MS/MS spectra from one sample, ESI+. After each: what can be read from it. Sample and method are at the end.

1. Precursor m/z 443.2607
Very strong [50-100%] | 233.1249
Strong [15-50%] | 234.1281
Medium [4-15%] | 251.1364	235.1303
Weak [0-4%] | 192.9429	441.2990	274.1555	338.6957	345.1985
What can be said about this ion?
The ion is C22H36N4NaO4+. tR 3.3 min.

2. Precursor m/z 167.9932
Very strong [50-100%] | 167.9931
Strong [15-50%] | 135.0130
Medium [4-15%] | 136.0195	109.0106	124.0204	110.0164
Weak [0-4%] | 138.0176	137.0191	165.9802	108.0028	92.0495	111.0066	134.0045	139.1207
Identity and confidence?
Formula C7H5NS2, ion [M+H]+. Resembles 2-Mercaptobenzothiazole (S=c1[nH]c2ccccc2s1) but not peak for peak; possibly an isomer. (Benzothiazoles). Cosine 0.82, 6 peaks. tR 5.0 min.
Assigned peaks: 92.0495 C6H6N+; 109.0106 C6H5S+; 124.0204 C6H6NS+; 136.0195 C7H6NS+; 167.9931 C7H6NS2+ precursor

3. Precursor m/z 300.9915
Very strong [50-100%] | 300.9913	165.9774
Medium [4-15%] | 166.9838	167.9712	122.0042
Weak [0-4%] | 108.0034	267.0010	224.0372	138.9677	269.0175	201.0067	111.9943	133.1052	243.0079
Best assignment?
Likely formula C14H8N2S3 ([M+H]+, ion C14H9N2S3+). Class: Benzothiazoles. tR 9.7 min.
Assigned peaks: 122.0042 C6H4NS+; 165.9774 C7H4NS2+; 300.9913 C14H9N2S3+ precursor
Structure candidates for C14H8N2S3 [M+H]+, most likely first: 2-(1,3-benzothiazol-2-ylsulfanyl)-1,3-benzothiazole, c1ccc2sc(Sc3nc4ccccc4s3)nc2c1 0.33; 2-[(2-cyanophenyl)trisulfanyl]benzonitrile, N#Cc1ccccc1SSSc1ccccc1C#N 0.06; other 0.61

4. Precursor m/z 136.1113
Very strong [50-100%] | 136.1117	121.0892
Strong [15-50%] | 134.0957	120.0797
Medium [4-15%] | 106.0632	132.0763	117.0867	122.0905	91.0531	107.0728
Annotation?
The ion is C9H14N+. Class: Pyridines and derivatives. tR 11.8 min.
Assigned peaks: 91.0531 C7H7+; 106.0632 C7H8N+; 120.0797 C8H10N+; 136.1117 C9H14N+ precursor

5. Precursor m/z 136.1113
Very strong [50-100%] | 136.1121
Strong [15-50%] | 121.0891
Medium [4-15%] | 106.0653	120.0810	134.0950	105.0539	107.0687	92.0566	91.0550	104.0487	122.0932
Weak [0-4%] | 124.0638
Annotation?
The ion is C9H14N+. Class: Pyridines and derivatives. tR 12.4 min.
Assigned peaks: 91.0550 C7H7+; 106.0653 C7H8N+; 120.0810 C8H10N+; 136.1121 C9H14N+ precursor

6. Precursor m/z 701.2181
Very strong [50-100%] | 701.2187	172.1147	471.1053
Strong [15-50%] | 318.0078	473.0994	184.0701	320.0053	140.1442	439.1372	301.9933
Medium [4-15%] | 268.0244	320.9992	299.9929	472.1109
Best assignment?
Precursor ion composition C31H36F3N2O13+; no structure assigned. tR 12.7 min.
Assigned peaks: 140.1442 C9H18N+; 172.1147 C9H15FNO+; 701.2187 C31H36F3N2O13+ precursor

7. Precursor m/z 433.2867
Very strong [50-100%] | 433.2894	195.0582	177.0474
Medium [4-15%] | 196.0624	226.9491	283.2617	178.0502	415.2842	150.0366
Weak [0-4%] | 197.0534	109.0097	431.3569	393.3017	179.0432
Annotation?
Likely formula C25H40N2O2S ([M+H]+, ion C25H41N2O2S+). Class: Benzothiazoles. tR 13.3 min.
Assigned peaks: 109.0097 C6H5S+; 150.0366 C8H8NS+; 177.0474 C9H9N2S+; 195.0582 C9H11N2OS+; 283.2617 C18H35O2+; 433.2894 C25H41N2O2S+ precursor
Structure candidates for C25H40N2O2S [M+H]+, most likely first: CCCCCCCCCCCCCCCC(=O)OCCNc1nc2ccccc2s1 (in silico) 0.12; other 0.88

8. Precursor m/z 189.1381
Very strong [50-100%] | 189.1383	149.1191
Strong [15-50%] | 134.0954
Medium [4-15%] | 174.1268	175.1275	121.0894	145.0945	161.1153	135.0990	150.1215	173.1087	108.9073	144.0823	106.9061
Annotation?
The ion is C12H17N2+. tR 14.4 min.
Assigned peaks: 134.0954 C9H12N+; 144.0823 C10H10N+; 173.1087 C11H13N2+; 189.1383 C12H17N2+ precursor

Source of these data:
Species: Streptococcus sp. C150
Acquired on: maXis
Material: biofilm extract
Data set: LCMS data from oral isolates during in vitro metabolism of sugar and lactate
Tags: oral bacteria
